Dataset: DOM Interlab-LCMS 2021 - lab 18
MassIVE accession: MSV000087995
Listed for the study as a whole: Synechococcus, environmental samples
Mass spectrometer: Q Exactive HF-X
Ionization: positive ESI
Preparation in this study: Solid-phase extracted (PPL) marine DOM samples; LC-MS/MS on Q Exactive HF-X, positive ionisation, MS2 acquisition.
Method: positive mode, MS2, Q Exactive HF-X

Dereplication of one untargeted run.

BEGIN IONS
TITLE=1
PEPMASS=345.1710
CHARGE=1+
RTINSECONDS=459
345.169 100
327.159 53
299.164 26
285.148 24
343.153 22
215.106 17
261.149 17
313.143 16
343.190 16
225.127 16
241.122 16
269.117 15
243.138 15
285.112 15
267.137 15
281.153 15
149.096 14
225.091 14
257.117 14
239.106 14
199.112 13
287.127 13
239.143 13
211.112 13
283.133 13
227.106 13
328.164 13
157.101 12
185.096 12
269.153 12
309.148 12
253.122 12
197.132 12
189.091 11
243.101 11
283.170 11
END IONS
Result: Ion formula C20H25O5+; adduct and structure open. Estimated probability 0.99.
Peaks:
- 345.169 = C20H25O5+ (precursor)
- 327.159 = C20H23O4+ loss of H2O
- 313.143 = C19H21O4+ loss of CH4O
- 309.148 = C20H21O3+ loss of 2 H2O
- 299.164 = C19H23O3+ loss of CH2O2
- 287.127 = C17H19O4+ loss of C3H6O
- 285.148 = C18H21O3+ loss of C2H4O2
- 285.112 = C17H17O4+ loss of C3H8O
- 283.170 = C19H23O2+ loss of CH2O3
- 283.133 = C18H19O3+ loss of C2H6O2
- 281.153 = C19H21O2+ loss of CH2O2 + H2O
- 269.153 = C18H21O2+ loss of C2H4O3
- 269.117 = C17H17O3+ loss of C3H8O2
- 267.137 = C18H19O2+ loss of C2H6O3
- 261.149 = C16H21O3+ loss of C4H4O2
- 257.117 = C16H17O3+ loss of C4H8O2
- 253.122 = C17H17O2+ loss of C3H8O3
- 243.138 = C16H19O2+
- 243.101 = C15H15O3+
- 241.122 = C16H17O2+
- 239.143 = C17H19O+
- 239.106 = C16H15O2+
- 227.106 = C15H15O2+
- 225.127 = C16H17O+
- 225.091 = C15H13O2+
- 215.106 = C14H15O2+
- 211.112 = C15H15O+
- 199.112 = C14H15O+
- 197.132 = C15H17+
- 189.091 = C12H13O2+
- 185.096 = C13H13O+
- 157.101 = C12H13+
- 149.096 = C10H13O+

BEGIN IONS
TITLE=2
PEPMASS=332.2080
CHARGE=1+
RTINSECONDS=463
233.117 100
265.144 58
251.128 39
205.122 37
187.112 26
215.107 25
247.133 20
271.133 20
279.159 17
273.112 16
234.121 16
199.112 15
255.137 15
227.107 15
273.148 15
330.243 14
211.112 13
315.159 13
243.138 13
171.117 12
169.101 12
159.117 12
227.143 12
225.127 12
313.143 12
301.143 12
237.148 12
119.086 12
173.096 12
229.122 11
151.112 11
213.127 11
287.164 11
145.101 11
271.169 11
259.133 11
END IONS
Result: Ion C16H30NO6+, likely [M+NH4]+ of C16H26O6; structure open. Estimated probability 0.97.
Peaks:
- 279.159 = C16H23O4+ loss of 2 H2O + NH3
- 265.144 = C15H21O4+ loss of CH9NO2
- 251.128 = C14H19O4+ loss of C2H11NO2
- 247.133 = C15H19O3+ loss of CH11NO3
- 243.138 = C16H19O2+ loss of H11NO4
- 237.148 = C14H21O3+ loss of C2H9NO3
- 233.117 = C14H17O3+ loss of C2H13NO3
- 229.122 = C15H17O2+
- 215.107 = C14H15O2+
- 213.127 = C15H17O+
- 205.122 = C13H17O2+
- 199.112 = C14H15O+
- 187.112 = C13H15O+
- 173.096 = C12H13O+
- 171.117 = C13H15+
- 169.101 = C13H13+
- 159.117 = C12H15+
- 151.112 = C10H15O+
- 145.101 = C11H13+
- 119.086 = C9H11+

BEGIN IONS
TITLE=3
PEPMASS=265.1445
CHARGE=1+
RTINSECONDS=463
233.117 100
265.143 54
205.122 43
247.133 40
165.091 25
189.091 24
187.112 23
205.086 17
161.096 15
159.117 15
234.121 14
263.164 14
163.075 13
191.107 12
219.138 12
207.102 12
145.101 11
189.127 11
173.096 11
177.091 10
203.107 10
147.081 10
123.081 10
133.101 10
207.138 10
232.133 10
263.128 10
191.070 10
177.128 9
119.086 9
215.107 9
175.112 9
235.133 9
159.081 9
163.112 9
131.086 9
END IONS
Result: Ion formula C15H21O4+; adduct and structure open. Estimated probability 1.00.
Peaks:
- 265.143 = C15H21O4+ (precursor)
- 247.133 = C15H19O3+ loss of H2O
- 235.133 = C14H19O3+ loss of CH2O
- 233.117 = C14H17O3+ loss of CH4O
- 219.138 = C14H19O2+ loss of CH2O2
- 215.107 = C14H15O2+ loss of CH6O2
- 207.138 = C13H19O2+ loss of C2H2O2
- 207.102 = C12H15O3+ loss of C3H6O
- 205.122 = C13H17O2+ loss of C2H4O2
- 205.086 = C12H13O3+ loss of C3H8O
- 203.107 = C13H15O2+ loss of C2H6O2
- 191.107 = C12H15O2+ loss of C3H6O2
- 191.070 = C11H11O3+ loss of C4H10O
- 189.127 = C13H17O+ loss of C2H4O3
- 189.091 = C12H13O2+ loss of C3H8O2
- 187.112 = C13H15O+ loss of C2H6O3
- 177.128 = C12H17O+ loss of C3H4O3
- 177.091 = C11H13O2+ loss of C4H8O2
- 175.112 = C12H15O+ loss of C3H6O3
- 173.096 = C12H13O+ loss of C3H8O3
- 165.091 = C10H13O2+
- 163.112 = C11H15O+
- 163.075 = C10H11O2+
- 161.096 = C11H13O+
- 159.117 = C12H15+
- 159.081 = C11H11O+
- 147.081 = C10H11O+
- 145.101 = C11H13+
- 133.101 = C10H13+
- 131.086 = C10H11+
- 123.081 = C8H11O+
- 119.086 = C9H11+

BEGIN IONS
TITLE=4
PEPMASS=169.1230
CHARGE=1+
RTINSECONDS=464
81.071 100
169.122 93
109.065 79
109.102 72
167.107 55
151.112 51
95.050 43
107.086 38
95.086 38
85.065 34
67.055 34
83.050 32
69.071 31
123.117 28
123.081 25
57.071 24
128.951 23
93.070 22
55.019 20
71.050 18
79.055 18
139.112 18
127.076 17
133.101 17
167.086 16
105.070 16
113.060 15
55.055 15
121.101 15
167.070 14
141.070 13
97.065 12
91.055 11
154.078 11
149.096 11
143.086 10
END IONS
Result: Ion formula C10H17O2+; adduct and structure open. Estimated probability 1.00.
Peaks:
- 169.122 = C10H17O2+ (precursor)
- 151.112 = C10H15O+ loss of H2O
- 139.112 = C9H15O+ loss of CH2O
- 133.101 = C10H13+ loss of 2 H2O
- 127.076 = C7H11O2+ loss of C3H6
- 123.117 = C9H15+ loss of CH2O2
- 123.081 = C8H11O+ loss of C2H6O
- 113.060 = C6H9O2+ loss of C4H8
- 109.102 = C8H13+ loss of C2H4O2
- 109.065 = C7H9O+ loss of C3H8O
- 107.086 = C8H11+ loss of C2H6O2
- 105.070 = C8H9+ loss of C2H8O2
- 97.065 = C6H9O+ loss of C4H8O
- 95.086 = C7H11+ loss of C3H6O2
- 95.050 = C6H7O+ loss of C4H10O
- 93.070 = C7H9+ loss of C3H8O2
- 91.055 = C7H7+ loss of C3H10O2
- 85.065 = C5H9O+ loss of C5H8O
- 83.050 = C5H7O+ loss of C5H10O
- 81.071 = C6H9+ loss of C4H8O2
- 79.055 = C6H7+ loss of C4H10O2
- 71.050 = C4H7O+ loss of C6H10O
- 69.071 = C5H9+
- 67.055 = C5H7+
- 57.071 = C4H9+
- 55.055 = C4H7+
- 55.019 = C3H3O+

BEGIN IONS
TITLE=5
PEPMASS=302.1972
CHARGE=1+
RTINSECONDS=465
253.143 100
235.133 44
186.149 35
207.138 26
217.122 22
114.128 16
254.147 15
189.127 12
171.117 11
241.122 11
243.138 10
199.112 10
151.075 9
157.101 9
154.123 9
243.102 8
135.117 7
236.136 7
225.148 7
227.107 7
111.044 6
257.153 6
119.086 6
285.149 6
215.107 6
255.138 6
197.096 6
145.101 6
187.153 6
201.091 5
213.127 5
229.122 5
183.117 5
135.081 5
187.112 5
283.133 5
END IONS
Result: Ion formula C15H28NO5+; adduct and structure open. Estimated probability 1.00.
Peaks:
- 253.143 = C14H21O4+ loss of CH7NO
- 235.133 = C14H19O3+ loss of CH9NO2
- 225.148 = C13H21O3+ loss of C2H7NO2
- 217.122 = C14H17O2+ loss of CH11NO3
- 213.127 = C15H17O+ loss of H11NO4
- 207.138 = C13H19O2+ loss of C2H9NO3
- 199.112 = C14H15O+
- 189.127 = C13H17O+
- 187.112 = C13H15O+
- 186.149 = C10H20NO2+
- 183.117 = C14H15+
- 171.117 = C13H15+
- 157.101 = C12H13+
- 154.123 = C9H16NO+
- 151.075 = C9H11O2+
- 145.101 = C11H13+
- 135.117 = C10H15+
- 135.081 = C9H11O+
- 119.086 = C9H11+
- 111.044 = C6H7O2+

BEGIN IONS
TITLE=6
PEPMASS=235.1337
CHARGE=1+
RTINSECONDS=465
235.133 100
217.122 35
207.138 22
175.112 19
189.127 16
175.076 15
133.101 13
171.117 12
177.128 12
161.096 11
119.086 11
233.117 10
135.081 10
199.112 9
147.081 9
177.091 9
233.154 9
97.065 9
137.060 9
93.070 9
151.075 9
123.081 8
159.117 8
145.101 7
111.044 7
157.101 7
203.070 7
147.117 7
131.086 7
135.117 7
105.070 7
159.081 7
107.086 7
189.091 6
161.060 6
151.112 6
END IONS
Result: Ion formula C14H19O3+; adduct and structure open. Estimated probability 1.00. May be an in-source fragment of 5.
Peaks:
- 235.133 = C14H19O3+ (precursor)
- 217.122 = C14H17O2+ loss of H2O
- 207.138 = C13H19O2+ loss of CO
- 199.112 = C14H15O+ loss of 2 H2O
- 189.127 = C13H17O+ loss of CH2O2
- 189.091 = C12H13O2+ loss of C2H6O
- 177.128 = C12H17O+ loss of C2H2O2
- 177.091 = C11H13O2+ loss of C3H6O
- 175.112 = C12H15O+ loss of C2H4O2
- 175.076 = C11H11O2+ loss of C3H8O
- 171.117 = C13H15+ loss of CH2O2 + H2O
- 161.096 = C11H13O+ loss of C3H6O2
- 161.060 = C10H9O2+ loss of C4H10O
- 159.117 = C12H15+ loss of C2H4O3
- 159.081 = C11H11O+ loss of C3H8O2
- 157.101 = C12H13+ loss of C2H6O3
- 151.112 = C10H15O+ loss of C4H4O2
- 151.075 = C9H11O2+ loss of C5H8O
- 147.117 = C11H15+ loss of C3H4O3
- 147.081 = C10H11O+ loss of C4H8O2
- 145.101 = C11H13+ loss of C3H6O3
- 137.060 = C8H9O2+ loss of C6H10O
- 135.117 = C10H15+
- 135.081 = C9H11O+
- 133.101 = C10H13+
- 131.086 = C10H11+
- 123.081 = C8H11O+
- 119.086 = C9H11+
- 111.044 = C6H7O2+
- 107.086 = C8H11+
- 105.070 = C8H9+
- 97.065 = C6H9O+
- 93.070 = C7H9+

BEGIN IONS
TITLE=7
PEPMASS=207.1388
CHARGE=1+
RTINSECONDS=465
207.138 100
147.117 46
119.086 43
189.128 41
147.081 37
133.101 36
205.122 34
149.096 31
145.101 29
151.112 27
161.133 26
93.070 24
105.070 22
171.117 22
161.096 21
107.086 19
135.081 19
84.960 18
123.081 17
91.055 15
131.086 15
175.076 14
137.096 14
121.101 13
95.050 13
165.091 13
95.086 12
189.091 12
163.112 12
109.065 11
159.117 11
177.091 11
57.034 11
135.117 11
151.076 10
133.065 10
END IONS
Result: Ion formula C13H19O2+; adduct and structure open. Estimated probability 1.00.
Peaks:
- 207.138 = C13H19O2+ (precursor)
- 189.128 = C13H17O+ loss of H2O
- 177.091 = C11H13O2+ loss of C2H6
- 171.117 = C13H15+ loss of 2 H2O
- 165.091 = C10H13O2+ loss of C3H6
- 163.112 = C11H15O+ loss of C2H4O
- 161.133 = C12H17+ loss of CH2O2
- 161.096 = C11H13O+ loss of C2H6O
- 159.117 = C12H15+ loss of CH4O2
- 151.112 = C10H15O+ loss of C3H4O
- 151.076 = C9H11O2+ loss of C4H8
- 149.096 = C10H13O+ loss of C3H6O
- 147.117 = C11H15+ loss of C2H4O2
- 147.081 = C10H11O+ loss of C3H8O
- 145.101 = C11H13+ loss of C2H6O2
- 137.096 = C9H13O+ loss of C4H6O
- 135.117 = C10H15+ loss of C3H4O2
- 135.081 = C9H11O+ loss of C4H8O
- 133.101 = C10H13+ loss of C3H6O2
- 133.065 = C9H9O+ loss of C4H10O
- 131.086 = C10H11+ loss of C3H8O2
- 123.081 = C8H11O+ loss of C5H8O
- 119.086 = C9H11+ loss of C4H8O2
- 109.065 = C7H9O+ loss of C6H10O
- 107.086 = C8H11+
- 105.070 = C8H9+
- 95.086 = C7H11+
- 95.050 = C6H7O+
- 93.070 = C7H9+
- 91.055 = C7H7+
- 57.034 = C3H5O+

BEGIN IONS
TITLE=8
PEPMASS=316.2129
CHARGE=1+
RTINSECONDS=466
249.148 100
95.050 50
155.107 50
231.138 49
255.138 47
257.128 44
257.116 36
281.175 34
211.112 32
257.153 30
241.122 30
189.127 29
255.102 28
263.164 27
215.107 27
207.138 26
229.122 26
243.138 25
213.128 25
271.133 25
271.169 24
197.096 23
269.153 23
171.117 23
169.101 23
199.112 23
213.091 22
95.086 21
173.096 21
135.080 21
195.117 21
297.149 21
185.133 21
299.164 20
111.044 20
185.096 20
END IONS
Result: Ion formula C16H30NO5+; adduct and structure open. Estimated probability 0.90.
Peaks:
- 281.175 = C16H25O4+ loss of H2O + NH3
- 263.164 = C16H23O3+ loss of 2 H2O + NH3
- 249.148 = C15H21O3+ loss of CH9NO2
- 231.138 = C15H19O2+ loss of CH11NO3
- 213.128 = C15H17O+
- 207.138 = C13H19O2+
- 199.112 = C14H15O+
- 189.127 = C13H17O+
- 185.133 = C14H17+
- 185.096 = C13H13O+
- 173.096 = C12H13O+
- 171.117 = C13H15+
- 169.101 = C13H13+
- 155.107 = C9H15O2+
- 135.080 = C9H11O+
- 111.044 = C6H7O2+
- 95.086 = C7H11+
- 95.050 = C6H7O+

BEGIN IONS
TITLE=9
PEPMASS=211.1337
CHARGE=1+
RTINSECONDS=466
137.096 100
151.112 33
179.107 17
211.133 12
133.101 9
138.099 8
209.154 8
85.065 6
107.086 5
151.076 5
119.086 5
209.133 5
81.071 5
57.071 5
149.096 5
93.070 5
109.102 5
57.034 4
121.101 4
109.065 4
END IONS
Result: Ion formula C12H19O3+; adduct and structure open. Estimated probability 1.00.
Peaks:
- 211.133 = C12H19O3+ (precursor)
- 179.107 = C11H15O2+ loss of CH4O
- 151.112 = C10H15O+ loss of C2H4O2
- 151.076 = C9H11O2+ loss of C3H8O
- 149.096 = C10H13O+ loss of C2H6O2
- 137.096 = C9H13O+ loss of C3H6O2
- 133.101 = C10H13+ loss of C2H6O3
- 119.086 = C9H11+ loss of C3H8O3
- 109.102 = C8H13+
- 109.065 = C7H9O+
- 107.086 = C8H11+
- 93.070 = C7H9+
- 85.065 = C5H9O+
- 81.071 = C6H9+
- 57.071 = C4H9+
- 57.034 = C3H5O+

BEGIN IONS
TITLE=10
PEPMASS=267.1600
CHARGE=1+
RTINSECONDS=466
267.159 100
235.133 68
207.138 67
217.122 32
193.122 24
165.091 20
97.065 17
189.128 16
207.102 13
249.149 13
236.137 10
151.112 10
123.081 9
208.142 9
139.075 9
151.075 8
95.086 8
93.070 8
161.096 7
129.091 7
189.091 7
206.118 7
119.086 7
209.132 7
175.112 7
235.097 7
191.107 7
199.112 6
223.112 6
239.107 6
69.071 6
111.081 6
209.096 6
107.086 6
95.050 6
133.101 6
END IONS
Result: Ion formula C15H23O4+; adduct and structure open. Estimated probability 1.00.
Peaks:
- 267.159 = C15H23O4+ (precursor)
- 249.149 = C15H21O3+ loss of H2O
- 235.133 = C14H19O3+ loss of CH4O
- 217.122 = C14H17O2+ loss of CH6O2
- 207.138 = C13H19O2+ loss of C2H4O2
- 207.102 = C12H15O3+ loss of C3H8O
- 199.112 = C14H15O+ loss of CH8O3
- 193.122 = C12H17O2+ loss of C3H6O2
- 191.107 = C12H15O2+ loss of C3H8O2
- 189.128 = C13H17O+ loss of C2H6O3
- 189.091 = C12H13O2+ loss of C3H10O2
- 175.112 = C12H15O+ loss of C3H8O3
- 165.091 = C10H13O2+
- 161.096 = C11H13O+
- 151.112 = C10H15O+
- 151.075 = C9H11O2+
- 139.075 = C8H11O2+
- 133.101 = C10H13+
- 129.091 = C7H13O2+
- 123.081 = C8H11O+
- 119.086 = C9H11+
- 111.081 = C7H11O+
- 107.086 = C8H11+
- 97.065 = C6H9O+
- 95.086 = C7H11+
- 95.050 = C6H7O+
- 93.070 = C7H9+
- 69.071 = C5H9+

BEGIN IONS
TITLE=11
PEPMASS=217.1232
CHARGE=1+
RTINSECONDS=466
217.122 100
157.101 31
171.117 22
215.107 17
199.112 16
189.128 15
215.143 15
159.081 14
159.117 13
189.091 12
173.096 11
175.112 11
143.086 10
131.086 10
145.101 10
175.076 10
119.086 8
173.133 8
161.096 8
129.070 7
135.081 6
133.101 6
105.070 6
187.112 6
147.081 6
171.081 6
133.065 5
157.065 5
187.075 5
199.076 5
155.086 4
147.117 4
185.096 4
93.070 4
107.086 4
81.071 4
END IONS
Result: Ion formula C14H17O2+; adduct and structure open. Estimated probability 1.00. Possibly an in-source product of 5.
Peaks:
- 217.122 = C14H17O2+ (precursor)
- 199.112 = C14H15O+ loss of H2O
- 189.128 = C13H17O+ loss of CO
- 189.091 = C12H13O2+ loss of C2H4
- 187.112 = C13H15O+ loss of CH2O
- 187.075 = C12H11O2+ loss of C2H6
- 185.096 = C13H13O+ loss of CH4O
- 175.112 = C12H15O+ loss of C2H2O
- 175.076 = C11H11O2+ loss of C3H6
- 173.133 = C13H17+ loss of CO2
- 173.096 = C12H13O+ loss of C2H4O
- 171.117 = C13H15+ loss of CH2O2
- 171.081 = C12H11O+ loss of C2H6O
- 161.096 = C11H13O+ loss of C3H4O
- 159.117 = C12H15+ loss of C2H2O2
- 159.081 = C11H11O+ loss of C3H6O
- 157.101 = C12H13+ loss of C2H4O2
- 157.065 = C11H9O+ loss of C3H8O
- 155.086 = C12H11+ loss of C2H6O2
- 147.117 = C11H15+ loss of C3H2O2
- 147.081 = C10H11O+ loss of C4H6O
- 145.101 = C11H13+ loss of C3H4O2
- 143.086 = C11H11+ loss of C3H6O2
- 135.081 = C9H11O+ loss of C5H6O
- 133.101 = C10H13+ loss of C4H4O2
- 133.065 = C9H9O+ loss of C5H8O
- 131.086 = C10H11+ loss of C4H6O2
- 129.070 = C10H9+ loss of C4H8O2
- 119.086 = C9H11+ loss of C5H6O2
- 107.086 = C8H11+
- 105.070 = C8H9+
- 93.070 = C7H9+
- 81.071 = C6H9+

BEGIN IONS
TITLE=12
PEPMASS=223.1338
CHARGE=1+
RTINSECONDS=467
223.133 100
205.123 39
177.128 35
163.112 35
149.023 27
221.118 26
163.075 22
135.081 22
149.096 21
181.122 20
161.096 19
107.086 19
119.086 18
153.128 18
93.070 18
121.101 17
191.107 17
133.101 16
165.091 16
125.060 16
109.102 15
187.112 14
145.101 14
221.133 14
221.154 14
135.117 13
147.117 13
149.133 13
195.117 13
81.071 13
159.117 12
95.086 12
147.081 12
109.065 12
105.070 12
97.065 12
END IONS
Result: Ion formula C13H19O3+; adduct and structure open. Estimated probability 1.00.
Peaks:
- 223.133 = C13H19O3+ (precursor)
- 205.123 = C13H17O2+ loss of H2O
- 191.107 = C12H15O2+ loss of CH4O
- 187.112 = C13H15O+ loss of 2 H2O
- 181.122 = C11H17O2+ loss of C2H2O
- 177.128 = C12H17O+ loss of CH2O2
- 165.091 = C10H13O2+ loss of C3H6O
- 163.112 = C11H15O+ loss of C2H4O2
- 163.075 = C10H11O2+ loss of C3H8O
- 161.096 = C11H13O+ loss of C2H6O2
- 159.117 = C12H15+ loss of CH2O2 + H2O
- 153.128 = C10H17O+ loss of C3H2O2
- 149.133 = C11H17+ loss of C2H2O3
- 149.096 = C10H13O+ loss of C3H6O2
- 147.117 = C11H15+ loss of C2H4O3
- 147.081 = C10H11O+ loss of C3H8O2
- 145.101 = C11H13+ loss of C2H6O3
- 135.117 = C10H15+ loss of C3H4O3
- 135.081 = C9H11O+ loss of C4H8O2
- 133.101 = C10H13+ loss of C3H6O3
- 125.060 = C7H9O2+ loss of C6H10O
- 119.086 = C9H11+
- 109.102 = C8H13+
- 109.065 = C7H9O+
- 107.086 = C8H11+
- 105.070 = C8H9+
- 97.065 = C6H9O+
- 95.086 = C7H11+
- 93.070 = C7H9+
- 81.071 = C6H9+

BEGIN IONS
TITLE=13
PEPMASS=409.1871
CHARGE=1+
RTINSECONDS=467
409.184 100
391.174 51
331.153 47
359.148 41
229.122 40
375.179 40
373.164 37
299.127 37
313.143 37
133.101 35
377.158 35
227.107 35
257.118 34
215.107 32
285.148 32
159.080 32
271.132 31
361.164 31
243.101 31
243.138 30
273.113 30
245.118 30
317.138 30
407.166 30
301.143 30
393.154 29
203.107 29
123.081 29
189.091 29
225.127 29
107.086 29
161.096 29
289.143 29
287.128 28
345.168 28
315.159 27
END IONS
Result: Ion C21H29O8+, likely [M+H]+ of C21H28O8; structure open. Estimated probability 0.85.
Chance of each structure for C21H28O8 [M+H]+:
- COC1=CCC2CC3OC(=O)CC4(O)C(C)(O)C5OCOC5C(C2(C)C1=O)C34C: 0.06
- COC1=CC(=O)C2CC3OC(=O)CC4C(C)(O)C(OC)C(O)C(C2(C)C1=O)C34C: 0.06
- other: 0.88
Peaks:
- 409.184 = C21H29O8+ (precursor)
- 393.154 = C20H25O8+ loss of CH4
- 391.174 = C21H27O7+ loss of H2O
- 373.164 = C21H25O6+ loss of 2 H2O
- 361.164 = C20H25O6+ loss of CH4O2
- 359.148 = C20H23O6+ loss of CH6O2
- 331.153 = C19H23O5+ loss of C2H6O3
- 317.138 = C18H21O5+ loss of C3H8O3
- 315.159 = C19H23O4+ loss of C2H6O4
- 313.143 = C19H21O4+ loss of C2H8O4
- 301.143 = C18H21O4+
- 299.127 = C18H19O4+
- 289.143 = C17H21O4+
- 287.128 = C17H19O4+
- 285.148 = C18H21O3+
- 273.113 = C16H17O4+
- 271.132 = C17H19O3+
- 257.118 = C16H17O3+
- 245.118 = C15H17O3+
- 243.138 = C16H19O2+
- 243.101 = C15H15O3+
- 229.122 = C15H17O2+
- 227.107 = C15H15O2+
- 225.127 = C16H17O+
- 215.107 = C14H15O2+
- 203.107 = C13H15O2+
- 189.091 = C12H13O2+
- 161.096 = C11H13O+
- 159.080 = C11H11O+
- 133.101 = C10H13+
- 123.081 = C8H11O+
- 107.086 = C8H11+

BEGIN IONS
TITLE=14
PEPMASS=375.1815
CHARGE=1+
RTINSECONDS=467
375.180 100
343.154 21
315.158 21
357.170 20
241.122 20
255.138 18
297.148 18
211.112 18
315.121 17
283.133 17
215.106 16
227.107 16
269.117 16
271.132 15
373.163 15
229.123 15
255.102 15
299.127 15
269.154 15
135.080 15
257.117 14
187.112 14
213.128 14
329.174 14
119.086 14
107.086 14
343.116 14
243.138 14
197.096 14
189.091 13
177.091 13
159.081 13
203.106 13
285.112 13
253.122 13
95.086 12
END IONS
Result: Ion formula C21H27O6+; adduct and structure open. Estimated probability 0.99. Co-elutes with 13, which gives this ion as a fragment: possibly formed in the source.
Peaks:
- 375.180 = C21H27O6+ (precursor)
- 357.170 = C21H25O5+ loss of H2O
- 343.154 = C20H23O5+ loss of CH4O
- 329.174 = C20H25O4+ loss of CH2O2
- 299.127 = C18H19O4+ loss of C3H8O2
- 297.148 = C19H21O3+ loss of C2H6O3
- 285.112 = C17H17O4+ loss of C4H10O2
- 283.133 = C18H19O3+ loss of C3H8O3
- 271.132 = C17H19O3+
- 269.154 = C18H21O2+
- 269.117 = C17H17O3+
- 257.117 = C16H17O3+
- 255.138 = C17H19O2+
- 255.102 = C16H15O3+
- 253.122 = C17H17O2+
- 243.138 = C16H19O2+
- 241.122 = C16H17O2+
- 229.123 = C15H17O2+
- 227.107 = C15H15O2+
- 215.106 = C14H15O2+
- 213.128 = C15H17O+
- 211.112 = C15H15O+
- 203.106 = C13H15O2+
- 197.096 = C14H13O+
- 189.091 = C12H13O2+
- 187.112 = C13H15O+
- 177.091 = C11H13O2+
- 159.081 = C11H11O+
- 135.080 = C9H11O+
- 119.086 = C9H11+
- 107.086 = C8H11+
- 95.086 = C7H11+

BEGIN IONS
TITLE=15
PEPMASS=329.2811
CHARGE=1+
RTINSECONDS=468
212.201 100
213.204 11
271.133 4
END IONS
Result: Ion formula C18H37N2O3+; adduct and structure open. Estimated probability 0.95.
Peaks:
- 212.201 = C13H26NO+

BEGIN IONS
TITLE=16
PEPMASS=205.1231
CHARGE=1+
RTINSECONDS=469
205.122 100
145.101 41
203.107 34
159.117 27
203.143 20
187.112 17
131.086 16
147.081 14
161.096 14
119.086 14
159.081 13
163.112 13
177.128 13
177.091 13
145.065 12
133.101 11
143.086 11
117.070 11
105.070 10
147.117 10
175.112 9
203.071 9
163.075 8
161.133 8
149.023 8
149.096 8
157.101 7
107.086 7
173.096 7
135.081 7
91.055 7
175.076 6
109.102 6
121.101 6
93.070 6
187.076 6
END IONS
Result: Ion formula C13H17O2+; adduct and structure open. Estimated probability 0.99.
Peaks:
- 205.122 = C13H17O2+ (precursor)
- 187.112 = C13H15O+ loss of H2O
- 177.128 = C12H17O+ loss of CO
- 177.091 = C11H13O2+ loss of C2H4
- 175.112 = C12H15O+ loss of CH2O
- 175.076 = C11H11O2+ loss of C2H6
- 173.096 = C12H13O+ loss of CH4O
- 163.112 = C11H15O+ loss of C2H2O
- 163.075 = C10H11O2+ loss of C3H6
- 161.133 = C12H17+ loss of CO2
- 161.096 = C11H13O+ loss of C2H4O
- 159.117 = C12H15+ loss of CH2O2
- 159.081 = C11H11O+ loss of C2H6O
- 157.101 = C12H13+ loss of CH4O2
- 149.096 = C10H13O+ loss of C3H4O
- 147.117 = C11H15+ loss of C2H2O2
- 147.081 = C10H11O+ loss of C3H6O
- 145.101 = C11H13+ loss of C2H4O2
- 145.065 = C10H9O+ loss of C3H8O
- 143.086 = C11H11+ loss of C2H6O2
- 135.081 = C9H11O+ loss of C4H6O
- 133.101 = C10H13+ loss of C3H4O2
- 131.086 = C10H11+ loss of C3H6O2
- 119.086 = C9H11+ loss of C4H6O2
- 117.070 = C9H9+ loss of C4H8O2
- 109.102 = C8H13+ loss of C5H4O2
- 107.086 = C8H11+ loss of C5H6O2
- 105.070 = C8H9+
- 93.070 = C7H9+
- 91.055 = C7H7+

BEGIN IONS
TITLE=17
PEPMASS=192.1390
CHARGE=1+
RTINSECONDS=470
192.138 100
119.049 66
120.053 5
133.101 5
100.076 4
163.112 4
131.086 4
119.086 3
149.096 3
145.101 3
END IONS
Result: Ion formula C12H18NO+; adduct and structure open. Estimated probability 1.00.
Peaks:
- 192.138 = C12H18NO+ (precursor)
- 163.112 = C11H15O+ loss of CH3N
- 149.096 = C10H13O+ loss of C2H5N
- 145.101 = C11H13+ loss of CH5NO
- 133.101 = C10H13+ loss of C2H5NO
- 131.086 = C10H11+ loss of C2H7NO
- 119.086 = C9H11+ loss of C3H7NO
- 119.049 = C8H7O+ loss of C4H11N
- 100.076 = C5H10NO+ loss of C7H8

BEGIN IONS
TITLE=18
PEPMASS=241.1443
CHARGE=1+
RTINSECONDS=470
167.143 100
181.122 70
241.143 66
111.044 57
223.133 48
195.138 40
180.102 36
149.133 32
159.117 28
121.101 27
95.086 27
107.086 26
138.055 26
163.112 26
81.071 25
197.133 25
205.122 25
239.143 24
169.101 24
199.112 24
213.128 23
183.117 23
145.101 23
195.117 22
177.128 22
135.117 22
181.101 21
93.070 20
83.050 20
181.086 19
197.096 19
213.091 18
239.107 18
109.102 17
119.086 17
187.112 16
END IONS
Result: Ion formula C13H21O4+; adduct and structure open. Estimated probability 0.99.
Peaks:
- 241.143 = C13H21O4+ (precursor)
- 223.133 = C13H19O3+ loss of H2O
- 205.122 = C13H17O2+ loss of 2 H2O
- 195.138 = C12H19O2+ loss of CH2O2
- 187.112 = C13H15O+ loss of 3 H2O
- 181.122 = C11H17O2+ loss of C2H4O2
- 181.086 = C10H13O3+ loss of C3H8O
- 177.128 = C12H17O+ loss of CH2O2 + H2O
- 169.101 = C13H13+ loss of H8O4
- 167.143 = C11H19O+ loss of C2H2O3
- 163.112 = C11H15O+ loss of C2H6O3
- 159.117 = C12H15+ loss of CH6O4
- 149.133 = C11H17+ loss of C2H4O4
- 145.101 = C11H13+ loss of C2H8O4
- 135.117 = C10H15+
- 119.086 = C9H11+
- 111.044 = C6H7O2+
- 109.102 = C8H13+
- 107.086 = C8H11+
- 95.086 = C7H11+
- 93.070 = C7H9+
- 83.050 = C5H7O+
- 81.071 = C6H9+
